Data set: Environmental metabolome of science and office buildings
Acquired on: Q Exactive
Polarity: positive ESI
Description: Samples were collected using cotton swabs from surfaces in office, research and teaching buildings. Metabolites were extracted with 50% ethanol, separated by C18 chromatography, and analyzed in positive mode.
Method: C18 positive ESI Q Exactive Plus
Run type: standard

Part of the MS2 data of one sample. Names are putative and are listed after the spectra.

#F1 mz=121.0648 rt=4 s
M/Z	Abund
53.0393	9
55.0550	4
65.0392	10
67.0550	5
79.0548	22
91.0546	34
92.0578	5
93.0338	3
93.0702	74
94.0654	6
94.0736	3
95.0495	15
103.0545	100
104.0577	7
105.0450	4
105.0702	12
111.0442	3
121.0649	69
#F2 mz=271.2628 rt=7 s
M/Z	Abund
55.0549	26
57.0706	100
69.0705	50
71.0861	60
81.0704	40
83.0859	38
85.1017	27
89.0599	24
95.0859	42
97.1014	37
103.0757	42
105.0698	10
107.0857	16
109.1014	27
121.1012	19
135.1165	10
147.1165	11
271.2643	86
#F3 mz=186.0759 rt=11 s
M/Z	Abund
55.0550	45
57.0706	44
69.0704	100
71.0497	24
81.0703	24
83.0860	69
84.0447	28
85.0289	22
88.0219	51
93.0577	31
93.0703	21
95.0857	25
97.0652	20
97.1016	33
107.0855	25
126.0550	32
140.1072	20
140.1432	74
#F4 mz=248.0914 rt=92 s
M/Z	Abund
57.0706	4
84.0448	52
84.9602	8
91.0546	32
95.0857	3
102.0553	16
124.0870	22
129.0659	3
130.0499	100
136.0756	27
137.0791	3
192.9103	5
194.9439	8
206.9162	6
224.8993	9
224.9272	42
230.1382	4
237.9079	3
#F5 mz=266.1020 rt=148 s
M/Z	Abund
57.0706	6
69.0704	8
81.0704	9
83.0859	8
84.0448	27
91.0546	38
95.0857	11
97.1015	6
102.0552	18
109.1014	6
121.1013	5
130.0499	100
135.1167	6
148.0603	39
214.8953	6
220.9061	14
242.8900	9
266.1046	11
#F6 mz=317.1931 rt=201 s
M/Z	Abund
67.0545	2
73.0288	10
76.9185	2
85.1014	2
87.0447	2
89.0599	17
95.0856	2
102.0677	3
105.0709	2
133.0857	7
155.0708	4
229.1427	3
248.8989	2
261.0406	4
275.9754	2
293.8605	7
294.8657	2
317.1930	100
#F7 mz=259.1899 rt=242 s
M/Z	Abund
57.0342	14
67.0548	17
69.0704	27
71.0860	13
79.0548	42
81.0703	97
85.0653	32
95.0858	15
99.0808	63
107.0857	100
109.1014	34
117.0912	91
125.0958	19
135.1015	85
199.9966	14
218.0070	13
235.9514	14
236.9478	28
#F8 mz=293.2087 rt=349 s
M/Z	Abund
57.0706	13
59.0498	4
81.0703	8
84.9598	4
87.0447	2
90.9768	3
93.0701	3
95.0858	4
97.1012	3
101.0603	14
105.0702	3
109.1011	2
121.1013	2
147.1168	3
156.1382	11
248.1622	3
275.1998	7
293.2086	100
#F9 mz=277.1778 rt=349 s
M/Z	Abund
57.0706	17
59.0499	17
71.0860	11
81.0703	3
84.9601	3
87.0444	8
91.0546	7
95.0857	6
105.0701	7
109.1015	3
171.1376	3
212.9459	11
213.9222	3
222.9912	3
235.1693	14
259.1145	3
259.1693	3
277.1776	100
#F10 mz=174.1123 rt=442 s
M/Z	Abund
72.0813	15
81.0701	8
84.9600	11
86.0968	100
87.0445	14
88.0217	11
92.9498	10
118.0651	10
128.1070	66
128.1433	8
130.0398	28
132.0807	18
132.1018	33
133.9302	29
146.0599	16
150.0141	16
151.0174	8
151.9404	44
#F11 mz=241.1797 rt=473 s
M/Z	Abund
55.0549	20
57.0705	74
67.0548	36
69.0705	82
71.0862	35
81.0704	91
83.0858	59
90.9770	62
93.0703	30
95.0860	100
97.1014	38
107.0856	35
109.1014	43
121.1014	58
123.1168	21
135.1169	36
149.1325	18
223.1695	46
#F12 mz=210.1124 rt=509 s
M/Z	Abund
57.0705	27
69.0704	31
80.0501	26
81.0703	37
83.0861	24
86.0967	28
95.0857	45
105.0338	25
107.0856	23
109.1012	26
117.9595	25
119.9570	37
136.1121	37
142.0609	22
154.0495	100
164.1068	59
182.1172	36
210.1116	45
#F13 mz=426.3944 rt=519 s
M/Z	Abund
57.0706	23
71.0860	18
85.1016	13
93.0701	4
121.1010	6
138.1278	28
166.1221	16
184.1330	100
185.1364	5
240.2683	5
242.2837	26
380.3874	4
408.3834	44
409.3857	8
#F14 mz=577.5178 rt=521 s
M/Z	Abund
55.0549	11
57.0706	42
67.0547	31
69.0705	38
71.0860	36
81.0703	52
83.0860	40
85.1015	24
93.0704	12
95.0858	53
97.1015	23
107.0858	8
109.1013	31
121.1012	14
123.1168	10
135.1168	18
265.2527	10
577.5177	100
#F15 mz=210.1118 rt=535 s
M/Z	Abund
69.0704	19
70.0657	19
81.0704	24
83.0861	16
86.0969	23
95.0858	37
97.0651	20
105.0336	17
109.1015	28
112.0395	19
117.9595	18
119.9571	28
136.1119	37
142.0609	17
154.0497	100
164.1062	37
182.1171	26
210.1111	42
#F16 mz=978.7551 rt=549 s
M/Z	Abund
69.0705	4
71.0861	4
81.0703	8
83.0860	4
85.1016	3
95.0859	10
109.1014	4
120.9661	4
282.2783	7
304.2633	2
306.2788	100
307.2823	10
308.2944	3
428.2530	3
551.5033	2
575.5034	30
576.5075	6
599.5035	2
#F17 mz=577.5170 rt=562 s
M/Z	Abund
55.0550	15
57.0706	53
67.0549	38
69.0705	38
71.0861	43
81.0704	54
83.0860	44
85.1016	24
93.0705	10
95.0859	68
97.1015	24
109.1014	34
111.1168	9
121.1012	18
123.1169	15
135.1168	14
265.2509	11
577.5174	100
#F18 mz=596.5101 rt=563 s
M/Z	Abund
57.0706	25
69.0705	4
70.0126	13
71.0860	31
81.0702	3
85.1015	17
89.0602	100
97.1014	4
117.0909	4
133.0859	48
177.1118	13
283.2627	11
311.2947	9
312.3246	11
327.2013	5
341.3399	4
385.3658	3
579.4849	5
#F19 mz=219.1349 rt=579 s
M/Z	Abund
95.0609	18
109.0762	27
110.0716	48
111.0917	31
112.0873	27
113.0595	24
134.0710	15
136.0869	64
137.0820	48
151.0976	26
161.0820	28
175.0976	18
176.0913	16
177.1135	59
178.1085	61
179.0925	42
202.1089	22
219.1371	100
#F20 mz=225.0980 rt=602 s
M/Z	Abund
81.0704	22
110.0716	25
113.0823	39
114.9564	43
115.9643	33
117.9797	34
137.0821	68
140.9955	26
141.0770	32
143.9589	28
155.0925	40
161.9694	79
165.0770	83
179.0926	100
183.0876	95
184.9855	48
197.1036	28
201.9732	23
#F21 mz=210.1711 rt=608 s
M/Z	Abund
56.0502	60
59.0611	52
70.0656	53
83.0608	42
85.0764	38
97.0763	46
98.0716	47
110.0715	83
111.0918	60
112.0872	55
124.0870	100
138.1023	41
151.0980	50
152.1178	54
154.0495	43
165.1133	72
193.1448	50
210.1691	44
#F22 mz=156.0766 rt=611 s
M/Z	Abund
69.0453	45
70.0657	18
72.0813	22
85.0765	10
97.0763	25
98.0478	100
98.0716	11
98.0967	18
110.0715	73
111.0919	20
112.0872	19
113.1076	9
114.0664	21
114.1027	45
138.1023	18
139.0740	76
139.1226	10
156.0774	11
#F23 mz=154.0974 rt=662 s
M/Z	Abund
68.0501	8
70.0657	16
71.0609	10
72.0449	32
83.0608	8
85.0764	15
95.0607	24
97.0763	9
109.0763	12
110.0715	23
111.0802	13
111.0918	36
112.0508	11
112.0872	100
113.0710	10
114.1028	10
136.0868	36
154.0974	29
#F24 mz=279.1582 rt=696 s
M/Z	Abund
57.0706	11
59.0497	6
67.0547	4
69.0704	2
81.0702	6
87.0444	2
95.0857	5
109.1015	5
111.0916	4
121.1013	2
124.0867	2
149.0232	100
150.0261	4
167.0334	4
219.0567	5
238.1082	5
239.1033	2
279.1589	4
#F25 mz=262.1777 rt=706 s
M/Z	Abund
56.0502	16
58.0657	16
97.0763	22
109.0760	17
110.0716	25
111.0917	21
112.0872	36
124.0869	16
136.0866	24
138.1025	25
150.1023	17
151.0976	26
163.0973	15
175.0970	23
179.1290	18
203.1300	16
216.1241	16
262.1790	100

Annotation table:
F1 (121.0648): The ion is C8H9O+.
F2 (271.2628): C17H35O2+; most likely C17H34O2 as [M+H]+. No structure assigned. Likely class: Fatty Acyls. (p = 0.96).
Candidates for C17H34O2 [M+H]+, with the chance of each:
- 0.37 Methyl hexadecanoate, CCCCCCCCCCCCCCCC(=O)OC
- 0.63 not listed
F3 (186.0759): The ion is C8H12NO4+. (p = 0.98)
F4 (248.0914): The ion is C13H14NO4+. Likely class: Carboxylic acids and derivatives. (p = 0.97).
Candidates, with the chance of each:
- 0.30 N-Phenylacetylglutamic acid, O=C(O)CCC(NC(=O)Cc1ccccc1)C(=O)O as [M+H-H2O]+
- 0.04 5-oxo-1-(2-phenylacetyl)pyrrolidine-2-carboxylic acid, O=C(O)C1CCC(=O)N1C(=O)Cc1ccccc1 as [M+H]+
- 0.03 N-(2,6-dioxooxan-3-yl)-2-phenylacetamide, O=C(Cc1ccccc1)NC1CCC(=O)OC1=O as [M+H]+
- 0.63 not listed
F5 (266.1020): C13H15NO5, [M+H]+: N-Phenylacetylglutamic acid or an isomer (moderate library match). O=C(O)CCC(NC(=O)Cc1ccccc1)C(=O)O
F6 (317.1931): C14H30NaO6+; most likely C14H30O6 as [M+Na]+. No structure assigned. Likely class: Organooxygen compounds. Another ion of the same compound would help confirm this. (p = 0.90)
F7 (259.1899): C14H27O4+; most likely C14H26O4 as [M+H]+. No structure assigned. (p = 0.91)
F8 (293.2087): The ion is C16H30NaO3+. Another ion of the same compound would help confirm this. (p = 0.95)
F9 (277.1778): The ion is C15H26NaO3+. Another ion of the same compound would help confirm this. (p = 0.93)
F10 (174.1123): The ion is C8H16NO3+. Likely class: Carboxylic acids and derivatives.
Candidates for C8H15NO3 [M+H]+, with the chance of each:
- 0.26 N-acetyl-l-leucine, CC(=O)NC(CC(C)C)C(=O)O
- 0.20 N-Acetyl-allo-isoleucine, CCC(C)C(NC(C)=O)C(=O)O
- 0.04 N-acetyl-d-norleucine, CCCCC(NC(C)=O)C(=O)O
- 0.50 not listed
F11 (241.1797): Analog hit: FA 14:1 | [M+H]+ | delta +13.9793 | +O -H2. That gives C14H24O3 ([M+H]+). Likely change: CH2 oxidized to a carbonyl. The formula is firmer than the structure.
F12 (210.1124): C11H16NO3+; most likely C11H15NO3 as [M+H]+. No structure assigned. (p = 0.91)
F13 (426.3944): C26H52NO3+; most likely C26H51NO3 as [M+H]+. No structure assigned. (p = 0.89).
Candidates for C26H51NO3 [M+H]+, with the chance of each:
- 0.20 CCCCCCCCCCCCCCCCNC(=O)CCCCCCCCC(=O)O (in silico)
- 0.80 not listed
F14 (577.5178): The ion is C37H69O4+.
F15 (210.1118): C11H16NO3+; most likely C11H15NO3 as [M+H]+. No structure assigned.
F16 (978.7551): C57H105NO9P+; most likely C57H104NO9P as [M+H]+. No structure assigned.
Candidates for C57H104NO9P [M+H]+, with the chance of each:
- 0.45 CCCCCC=CCC=CCCCCCCCC(=O)NCCOP(=O)(O)OCC(COC(=O)CCCCCCCCCCCCCCC)OC(=O)CCCCCCCC=CCC=CCCCCC
- 0.25 CCCCCC=CCC=CCCCCCCCC(=O)NCCOP(=O)(O)OCC(COC(=O)CCCCCCCC=CCC=CCCCCC)OC(=O)CCCCCCCCCCCCCCC
- 0.30 not listed
F17 (577.5170): The ion is C37H69O4+.
F18 (596.5101): C32H70NO8+; most likely C32H66O8 as [M+NH4]+. No structure assigned. (p = 0.96).
Candidates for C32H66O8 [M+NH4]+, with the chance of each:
- 0.51 CCCCCCCCCCCCCCCCCCOCCOCCOCCOCCOCCOCCOCCO
- 0.49 not listed
F19 (219.1349): The ion is C10H15N6+. (p = 0.97)
F20 (225.0980): C9H13N4O3+; most likely C9H12N4O3 as [M+H]+. No structure assigned.
F21 (210.1711): Tentative composition C10H20N5+. Another ion of the same compound would help confirm this.
F22 (156.0766): C6H10N3O2+; most likely C6H9N3O2 as [M+H]+. No structure assigned. (p = 0.78).
Candidates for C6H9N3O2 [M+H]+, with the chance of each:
- 0.22 histidine, NC(Cc1c[nH]cn1)C(=O)O
- 0.78 not listed
F23 (154.0974): C7H12N3O+; most likely C7H11N3O as [M+H]+. No structure assigned. (p = 0.83).
Candidates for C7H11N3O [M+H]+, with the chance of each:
- 0.31 N-Acetylhistamine, CC(=O)NCCc1c[nH]cn1
- 0.69 not listed
F24 (279.1582): Tentative: Dibutyl phthalate (C16H22O4, [M+H]+), CCCCOC(=O)c1ccccc1C(=O)OCCCC, or a close isomer. The spectrum does not separate it from Diisobutyl phthalate (CC(C)COC(=O)c1ccccc1C(=O)OCC(C)C).
F25 (262.1777): Precursor ion composition C12H20N7+; no structure assigned.
